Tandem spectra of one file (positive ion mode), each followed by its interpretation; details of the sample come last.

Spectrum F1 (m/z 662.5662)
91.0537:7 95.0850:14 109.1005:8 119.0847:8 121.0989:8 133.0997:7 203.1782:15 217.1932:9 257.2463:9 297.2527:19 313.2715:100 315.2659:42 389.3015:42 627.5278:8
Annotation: Level 3: DG 16:0_22:4 | C41H72O5 | [M+NH4]+. Double-bond positions are not determined. Retention time: 3623 s.
Peak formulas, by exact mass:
- 389.3015 C25H41O3+
- 315.2659 C22H35O+
- 313.2715 C19H37O3+
- 257.2463 C16H33O2+
- 217.1932 C16H25+
- 203.1782 C15H23+
- 133.0997 C10H13+
- 119.0847 C9H11+
- 109.1005 C8H13+
- 95.0850 C7H11+
- 91.0537 C7H7+

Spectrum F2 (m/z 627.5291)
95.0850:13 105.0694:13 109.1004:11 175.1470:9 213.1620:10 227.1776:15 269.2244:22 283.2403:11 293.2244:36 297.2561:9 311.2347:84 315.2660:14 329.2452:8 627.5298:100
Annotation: The ion is C41H71O4+. Class: Glycerolipids. Estimated probability 0.99. Retention time: 3624 s.
Peak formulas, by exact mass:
- 627.5298 precursor
- 329.2452 C22H33O2+
- 315.2660 C22H35O+
- 311.2347 C22H31O+
- 297.2561 C22H33+
- 293.2244 C22H29+
- 283.2403 C21H31+
- 269.2244 C20H29+
- 227.1776 C17H23+
- 213.1620 C16H21+
- 175.1470 C13H19+
- 109.1004 C8H13+
- 105.0694 C8H9+
- 95.0850 C7H11+

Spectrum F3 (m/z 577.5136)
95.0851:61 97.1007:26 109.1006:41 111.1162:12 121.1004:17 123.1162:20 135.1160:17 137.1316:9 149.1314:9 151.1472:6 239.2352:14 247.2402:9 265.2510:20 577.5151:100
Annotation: The ion is C37H69O4+. Class: Glycerolipids. Estimated probability 1.00. Retention time: 3626 s.
Peak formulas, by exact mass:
- 577.5151 precursor
- 265.2510 C18H33O+
- 247.2402 C18H31+
- 239.2352 C16H31O+
- 151.1472 C11H19+
- 149.1314 C11H17+
- 137.1316 C10H17+
- 135.1160 C10H15+
- 123.1162 C9H15+
- 121.1004 C9H13+
- 111.1162 C8H15+
- 109.1006 C8H13+
- 97.1007 C7H13+
- 95.0851 C7H11+

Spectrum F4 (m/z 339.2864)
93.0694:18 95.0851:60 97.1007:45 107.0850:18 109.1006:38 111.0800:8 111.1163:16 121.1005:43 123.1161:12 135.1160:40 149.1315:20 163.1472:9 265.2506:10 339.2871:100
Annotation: The ion is C21H39O3+. Estimated probability 1.00. Retention time: 3632 s.
Peak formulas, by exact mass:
- 339.2871 precursor
- 265.2506 C18H33O+ (loss of C3H6O2)
- 163.1472 C12H19+
- 149.1315 C11H17+
- 135.1160 C10H15+
- 123.1161 C9H15+
- 121.1005 C9H13+
- 111.1163 C8H15+
- 111.0800 C7H11O+
- 109.1006 C8H13+
- 107.0850 C8H11+
- 97.1007 C7H13+
- 95.0851 C7H11+
- 93.0694 C7H9+

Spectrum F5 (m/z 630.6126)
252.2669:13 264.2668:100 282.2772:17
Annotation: [M+H-H2O]+ of Cer 18:1;O2/24:1, C42H81NO3 (rule-based lipid annotation). Retention time: 3639 s.
Peak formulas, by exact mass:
- 282.2772 C18H36NO+
- 264.2668 C18H34N+
- 252.2669 C17H34N+

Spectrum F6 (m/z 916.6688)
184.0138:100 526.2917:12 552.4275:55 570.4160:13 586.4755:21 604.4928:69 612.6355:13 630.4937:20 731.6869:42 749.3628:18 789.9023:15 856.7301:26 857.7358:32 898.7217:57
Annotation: Unassigned. Retention time: 3642 s.

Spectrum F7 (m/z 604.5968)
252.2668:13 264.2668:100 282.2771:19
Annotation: Lipid: Cer 18:1;O2/22:0 (C40H79NO3, [M+H-H2O]+). Double-bond positions are not determined. Retention time: 3644 s.
Peak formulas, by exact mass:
- 282.2771 C18H36NO+
- 264.2668 C18H34N+
- 252.2668 C17H34N+

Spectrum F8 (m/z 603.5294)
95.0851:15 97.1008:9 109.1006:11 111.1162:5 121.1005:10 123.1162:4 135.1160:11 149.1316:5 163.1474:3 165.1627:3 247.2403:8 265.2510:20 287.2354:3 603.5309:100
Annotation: Ion C39H71O4+, likely [M+H-H2O]+ of C39H72O5; structure open. Class: Glycerolipids. Estimated probability 0.96. Retention time: 3651 s.
Peak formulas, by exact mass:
- 603.5309 precursor
- 287.2354 C20H31O+
- 265.2510 C18H33O+
- 247.2403 C18H31+
- 165.1627 C12H21+
- 163.1474 C12H19+
- 149.1316 C11H17+
- 135.1160 C10H15+
- 123.1162 C9H15+
- 121.1005 C9H13+
- 111.1162 C8H15+
- 109.1006 C8H13+
- 97.1008 C7H13+
- 95.0851 C7H11+

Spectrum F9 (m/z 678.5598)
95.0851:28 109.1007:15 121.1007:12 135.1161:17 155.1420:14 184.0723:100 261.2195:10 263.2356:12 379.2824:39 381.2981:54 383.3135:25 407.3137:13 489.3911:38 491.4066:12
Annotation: Level 3: TG 38:3 | C41H72O6 | [M+NH4]+. Retention time: 3660 s.
Peak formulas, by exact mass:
- 491.4066 C31H55O4+
- 489.3911 C31H53O4+
- 407.3137 C25H43O4+
- 383.3135 C23H43O4+
- 381.2981 C23H41O4+
- 379.2824 C23H39O4+
- 263.2356 C18H31O+
- 261.2195 C18H29O+
- 155.1420 C10H19O+
- 135.1161 C10H15+
- 121.1007 C9H13+
- 109.1007 C8H13+
- 95.0851 C7H11+

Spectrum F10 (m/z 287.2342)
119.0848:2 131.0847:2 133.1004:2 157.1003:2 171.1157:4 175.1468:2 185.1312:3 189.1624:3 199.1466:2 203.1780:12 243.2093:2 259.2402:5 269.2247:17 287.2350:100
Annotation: The ion is C20H31O+. Estimated probability 1.00. Retention time: 3667 s.
Peak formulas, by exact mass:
- 287.2350 precursor
- 269.2247 C20H29+ (loss of H2O)
- 259.2402 C19H31+ (loss of CO)
- 243.2093 C18H27+ (loss of C2H4O)
- 203.1780 C15H23+ (loss of C5H8O)
- 199.1466 C15H19+ (loss of C5H12O)
- 189.1624 C14H21+ (loss of C6H10O)
- 185.1312 C14H17+
- 175.1468 C13H19+
- 171.1157 C13H15+
- 157.1003 C12H13+
- 133.1004 C10H13+
- 131.0847 C10H11+
- 119.0848 C9H11+

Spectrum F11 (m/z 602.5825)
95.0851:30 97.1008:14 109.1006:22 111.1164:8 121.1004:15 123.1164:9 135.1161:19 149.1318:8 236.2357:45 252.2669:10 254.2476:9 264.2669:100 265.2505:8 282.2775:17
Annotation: Fragments are those of a ceramide. Mass fits Cer 40:2;O2, C40H77NO3, as [M+H-H2O]+. Retention time: 3668 s.
Peak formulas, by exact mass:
- 282.2775 C18H36NO+
- 265.2505 C18H33O+
- 264.2669 C18H34N+
- 252.2669 C17H34N+
- 236.2357 C16H30N+
- 149.1318 C11H17+
- 135.1161 C10H15+
- 123.1164 C9H15+
- 121.1004 C9H13+
- 111.1164 C8H15+
- 109.1006 C8H13+
- 97.1008 C7H13+
- 95.0851 C7H11+

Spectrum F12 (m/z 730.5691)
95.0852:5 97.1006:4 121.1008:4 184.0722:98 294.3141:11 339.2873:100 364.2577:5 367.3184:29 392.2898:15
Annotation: The ion is C41H81NO7P+. Class: Glycerophospholipids. Estimated probability 0.91. Retention time: 3670 s.
Peak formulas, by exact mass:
- 392.2898 C20H43NO4P+
- 367.3184 C23H43O3+
- 364.2577 C18H39NO4P+
- 339.2873 C21H39O3+
- 294.3141 C20H40N+
- 184.0722 C5H15NO4P+
- 121.1008 C9H13+
- 97.1006 C7H13+
- 95.0852 C7H11+

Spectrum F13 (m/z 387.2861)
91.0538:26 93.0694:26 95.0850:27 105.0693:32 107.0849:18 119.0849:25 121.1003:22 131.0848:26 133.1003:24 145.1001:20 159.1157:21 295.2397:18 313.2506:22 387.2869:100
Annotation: The ion is C25H39O3+. Estimated probability 0.99. Retention time: 3673 s.
Peak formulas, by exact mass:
- 387.2869 precursor
- 313.2506 C22H33O+ (loss of C3H6O2)
- 295.2397 C22H31+ (loss of C3H8O3)
- 159.1157 C12H15+
- 145.1001 C11H13+
- 133.1003 C10H13+
- 131.0848 C10H11+
- 121.1003 C9H13+
- 119.0849 C9H11+
- 107.0849 C8H11+
- 105.0693 C8H9+
- 95.0850 C7H11+
- 93.0694 C7H9+
- 91.0538 C7H7+

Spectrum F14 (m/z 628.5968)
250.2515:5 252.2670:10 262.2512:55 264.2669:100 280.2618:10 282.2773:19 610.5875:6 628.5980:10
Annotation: ceramide; Cer 42:3;O2; C42H79NO3; [M+H-H2O]+. Retention time: 3683 s.
Peak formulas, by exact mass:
- 628.5980 precursor
- 610.5875 C42H76NO+ (loss of H2O)
- 282.2773 C18H36NO+
- 280.2618 C18H34NO+
- 264.2669 C18H34N+
- 262.2512 C18H32N+
- 252.2670 C17H34N+
- 250.2515 C17H32N+

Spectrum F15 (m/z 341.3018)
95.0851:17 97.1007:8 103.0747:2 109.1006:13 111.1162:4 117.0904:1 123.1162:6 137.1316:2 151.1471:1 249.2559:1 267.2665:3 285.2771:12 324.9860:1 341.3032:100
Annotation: The ion is C21H41O3+. Class: Glycerolipids. Estimated probability 1.00. Retention time: 3684 s.
Peak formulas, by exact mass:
- 341.3032 precursor
- 285.2771 C18H37O2+ (loss of C3H4O)
- 267.2665 C18H35O+ (loss of C3H6O2)
- 249.2559 C18H33+ (loss of C3H8O3)
- 151.1471 C11H19+
- 137.1316 C10H17+
- 123.1162 C9H15+
- 117.0904 C6H13O2+
- 111.1162 C8H15+
- 109.1006 C8H13+
- 103.0747 C5H11O2+
- 97.1007 C7H13+
- 95.0851 C7H11+

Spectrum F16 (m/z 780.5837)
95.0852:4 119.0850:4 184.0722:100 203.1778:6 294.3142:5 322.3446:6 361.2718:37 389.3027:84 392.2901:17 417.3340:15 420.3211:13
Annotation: The ion is C45H83NO7P+. Class: Glycerophospholipids. Estimated probability 1.00. Retention time: 3684 s.
Peak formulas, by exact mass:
- 420.3211 C22H47NO4P+
- 417.3340 C27H45O3+
- 392.2901 C20H43NO4P+
- 389.3027 C25H41O3+
- 361.2718 C23H37O3+
- 322.3446 C22H44N+
- 294.3142 C20H40N+
- 203.1778 C15H23+
- 184.0722 C5H15NO4P+
- 119.0850 C9H11+
- 95.0852 C7H11+

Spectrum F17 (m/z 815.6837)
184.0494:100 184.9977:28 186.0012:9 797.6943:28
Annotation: Not annotated. Retention time: 3686 s.

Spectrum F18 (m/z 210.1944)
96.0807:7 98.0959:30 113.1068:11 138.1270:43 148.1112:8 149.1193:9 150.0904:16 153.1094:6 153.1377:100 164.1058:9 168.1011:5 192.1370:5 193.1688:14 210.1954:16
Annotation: Ion C12H24N3+, likely [M+H]+ of C12H23N3; structure open. Estimated probability 0.85. Retention time: 3698 s.
Peak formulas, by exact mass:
- 210.1954 precursor
- 193.1688 C12H21N2+ (loss of NH3)
- 153.1377 C9H17N2+ (loss of C3H7N)
- 138.1270 C9H16N+ (loss of C3H8N2)
- 113.1068 C6H13N2+ (loss of C6H11N)
- 98.0959 C6H12N+
- 96.0807 C6H10N+

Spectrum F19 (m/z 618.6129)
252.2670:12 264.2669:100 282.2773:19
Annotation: ceramide; Cer 18:1;O2/23:0; C41H81NO3; [M+H-H2O]+. Double-bond positions are not determined. Retention time: 3717 s.
Peak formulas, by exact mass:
- 282.2773 C18H36NO+
- 264.2669 C18H34N+
- 252.2670 C17H34N+

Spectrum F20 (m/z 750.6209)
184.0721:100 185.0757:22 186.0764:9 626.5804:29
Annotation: Not annotated. Retention time: 3720 s.

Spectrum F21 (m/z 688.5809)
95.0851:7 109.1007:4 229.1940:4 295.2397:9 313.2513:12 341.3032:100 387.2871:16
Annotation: Level 3: DG 18:0_22:5 | C43H74O5 | [M+NH4]+. Retention time: 3725 s.
Peak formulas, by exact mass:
- 387.2871 C25H39O3+
- 341.3032 C21H41O3+
- 313.2513 C22H33O+
- 295.2397 C22H31+
- 229.1940 C17H25+
- 109.1007 C8H13+
- 95.0851 C7H11+

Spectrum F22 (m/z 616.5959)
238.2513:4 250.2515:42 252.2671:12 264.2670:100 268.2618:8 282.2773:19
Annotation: [M+H-H2O]+ of Cer 41:2;O2, C41H79NO3 (rule-based lipid annotation). Retention time: 3732 s.
Peak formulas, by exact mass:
- 282.2773 C18H36NO+
- 268.2618 C17H34NO+
- 264.2670 C18H34N+
- 252.2671 C17H34N+
- 250.2515 C17H32N+
- 238.2513 C16H32N+

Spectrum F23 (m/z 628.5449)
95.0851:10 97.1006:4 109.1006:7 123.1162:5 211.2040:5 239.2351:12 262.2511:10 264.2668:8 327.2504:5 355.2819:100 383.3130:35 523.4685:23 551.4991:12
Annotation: Ion C37H74NO6+, likely [M+NH4]+ of C37H70O6; structure open. Class: Glycerolipids. Estimated probability 0.97. Retention time: 3742 s.
Peak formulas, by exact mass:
- 551.4991 C35H67O4+ (loss of C2H7NO2)
- 523.4685 C33H63O4+
- 383.3130 C23H43O4+
- 355.2819 C21H39O4+
- 327.2504 C19H35O4+
- 264.2668 C18H34N+
- 262.2511 C18H32N+
- 239.2351 C16H31O+
- 211.2040 C14H27O+
- 123.1162 C9H15+
- 109.1006 C8H13+
- 97.1006 C7H13+
- 95.0851 C7H11+

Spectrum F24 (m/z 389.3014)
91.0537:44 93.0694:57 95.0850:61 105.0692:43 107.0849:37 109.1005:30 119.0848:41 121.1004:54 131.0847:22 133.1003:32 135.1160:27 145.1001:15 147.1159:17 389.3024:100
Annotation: The ion is C25H41O3+. Estimated probability 1.00. Retention time: 3743 s.
Peak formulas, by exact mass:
- 389.3024 precursor
- 147.1159 C11H15+
- 145.1001 C11H13+
- 135.1160 C10H15+
- 133.1003 C10H13+
- 131.0847 C10H11+
- 121.1004 C9H13+
- 119.0848 C9H11+
- 109.1005 C8H13+
- 107.0849 C8H11+
- 105.0692 C8H9+
- 95.0850 C7H11+
- 93.0694 C7H9+
- 91.0537 C7H7+

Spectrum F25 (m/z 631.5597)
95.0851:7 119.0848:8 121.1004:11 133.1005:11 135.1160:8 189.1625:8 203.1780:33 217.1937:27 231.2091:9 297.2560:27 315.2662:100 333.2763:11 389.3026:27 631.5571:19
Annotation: The ion is C41H75O4+. Class: Glycerolipids. Estimated probability 0.93. Retention time: 3756 s.
Peak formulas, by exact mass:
- 631.5571 precursor
- 389.3026 C25H41O3+
- 333.2763 C22H37O2+
- 315.2662 C22H35O+
- 297.2560 C22H33+
- 231.2091 C17H27+
- 217.1937 C16H25+
- 203.1780 C15H23+
- 189.1625 C14H21+
- 135.1160 C10H15+
- 133.1005 C10H13+
- 121.1004 C9H13+
- 119.0848 C9H11+
- 95.0851 C7H11+

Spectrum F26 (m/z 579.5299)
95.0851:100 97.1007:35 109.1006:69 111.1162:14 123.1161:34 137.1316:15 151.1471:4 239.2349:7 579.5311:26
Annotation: The ion is C37H71O4+. Class: Glycerolipids. Estimated probability 1.00. Retention time: 3759 s.
Peak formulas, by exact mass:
- 579.5311 precursor
- 239.2349 C16H31O+
- 151.1471 C11H19+
- 137.1316 C10H17+
- 123.1161 C9H15+
- 111.1162 C8H15+
- 109.1006 C8H13+
- 97.1007 C7H13+
- 95.0851 C7H11+

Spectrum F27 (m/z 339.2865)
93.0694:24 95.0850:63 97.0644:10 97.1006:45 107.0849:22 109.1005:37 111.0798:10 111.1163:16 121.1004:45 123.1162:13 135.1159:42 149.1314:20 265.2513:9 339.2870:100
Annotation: The ion is C21H39O3+. Estimated probability 1.00. Retention time: 3767 s.
Peak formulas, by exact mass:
- 339.2870 precursor
- 265.2513 C18H33O+ (loss of C3H6O2)
- 149.1314 C11H17+
- 135.1159 C10H15+
- 123.1162 C9H15+
- 121.1004 C9H13+
- 111.1163 C8H15+
- 111.0798 C7H11O+
- 109.1005 C8H13+
- 107.0849 C8H11+
- 97.1006 C7H13+
- 97.0644 C6H9O+
- 95.0850 C7H11+
- 93.0694 C7H9+

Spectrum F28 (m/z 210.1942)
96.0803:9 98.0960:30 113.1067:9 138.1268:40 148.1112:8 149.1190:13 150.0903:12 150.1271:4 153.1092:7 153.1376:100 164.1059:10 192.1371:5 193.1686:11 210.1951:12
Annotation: Ion C12H24N3+, likely [M+H]+ of C12H23N3; structure open. Estimated probability 0.85. Retention time: 3773 s.
Peak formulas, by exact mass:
- 210.1951 precursor
- 193.1686 C12H21N2+ (loss of NH3)
- 153.1376 C9H17N2+ (loss of C3H7N)
- 150.1271 C10H16N+ (loss of C2H8N2)
- 149.1190 C10H15N+•
- 138.1268 C9H16N+ (loss of C3H8N2)
- 113.1067 C6H13N2+ (loss of C6H11N)
- 98.0960 C6H12N+
- 96.0803 C6H10N+

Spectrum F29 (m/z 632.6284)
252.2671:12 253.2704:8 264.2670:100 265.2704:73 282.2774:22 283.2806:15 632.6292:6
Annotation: Cer 18:1;O2/24:0, C42H83NO3, [M+H-H2O]+; ceramide by its class-specific fragments. Double-bond positions are not determined. Retention time: 3775 s.
Peak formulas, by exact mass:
- 632.6292 precursor
- 282.2774 C18H36NO+
- 264.2670 C18H34N+
- 252.2671 C17H34N+

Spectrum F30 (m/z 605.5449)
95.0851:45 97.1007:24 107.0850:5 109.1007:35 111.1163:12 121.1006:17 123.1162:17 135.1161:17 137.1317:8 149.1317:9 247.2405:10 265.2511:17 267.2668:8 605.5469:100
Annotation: Ion C39H73O4+, likely [M+H-H2O]+ of C39H74O5; structure open. Class: Glycerolipids. Estimated probability 0.95. Retention time: 3780 s.
Peak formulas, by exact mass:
- 605.5469 precursor
- 267.2668 C18H35O+
- 265.2511 C18H33O+
- 247.2405 C18H31+
- 149.1317 C11H17+
- 137.1317 C10H17+
- 135.1161 C10H15+
- 123.1162 C9H15+
- 121.1006 C9H13+
- 111.1163 C8H15+
- 109.1007 C8H13+
- 107.0850 C8H11+
- 97.1007 C7H13+
- 95.0851 C7H11+

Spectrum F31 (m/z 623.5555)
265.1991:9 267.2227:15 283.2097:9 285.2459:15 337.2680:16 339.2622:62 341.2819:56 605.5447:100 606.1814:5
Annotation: Ion C39H75O5+, likely [M+H]+ of C39H74O5; structure open. Class: Glycerolipids. Estimated probability 0.98. Retention time: 3784 s.
Peak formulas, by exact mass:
- 605.5447 C39H73O4+ (loss of H2O)
- 341.2819 C24H37O+
- 265.1991 C13H29O5+

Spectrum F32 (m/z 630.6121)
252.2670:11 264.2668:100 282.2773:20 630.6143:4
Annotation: Fragments are those of a ceramide. Mass fits Cer 18:1;O2/24:1, C42H81NO3, as [M+H-H2O]+. Retention time: 3786 s.
Peak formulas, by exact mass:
- 630.6143 precursor
- 282.2773 C18H36NO+
- 264.2668 C18H34N+
- 252.2670 C17H34N+

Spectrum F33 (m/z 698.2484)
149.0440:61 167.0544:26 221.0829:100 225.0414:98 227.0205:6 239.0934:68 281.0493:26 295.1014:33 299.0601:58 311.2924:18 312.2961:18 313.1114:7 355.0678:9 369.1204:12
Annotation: Unknown. Retention time: 3786 s.

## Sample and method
Organism or sample type: Mus musculus
Strain: C57BL/6J
Method: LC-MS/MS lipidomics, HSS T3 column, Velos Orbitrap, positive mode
Material: lung
Title: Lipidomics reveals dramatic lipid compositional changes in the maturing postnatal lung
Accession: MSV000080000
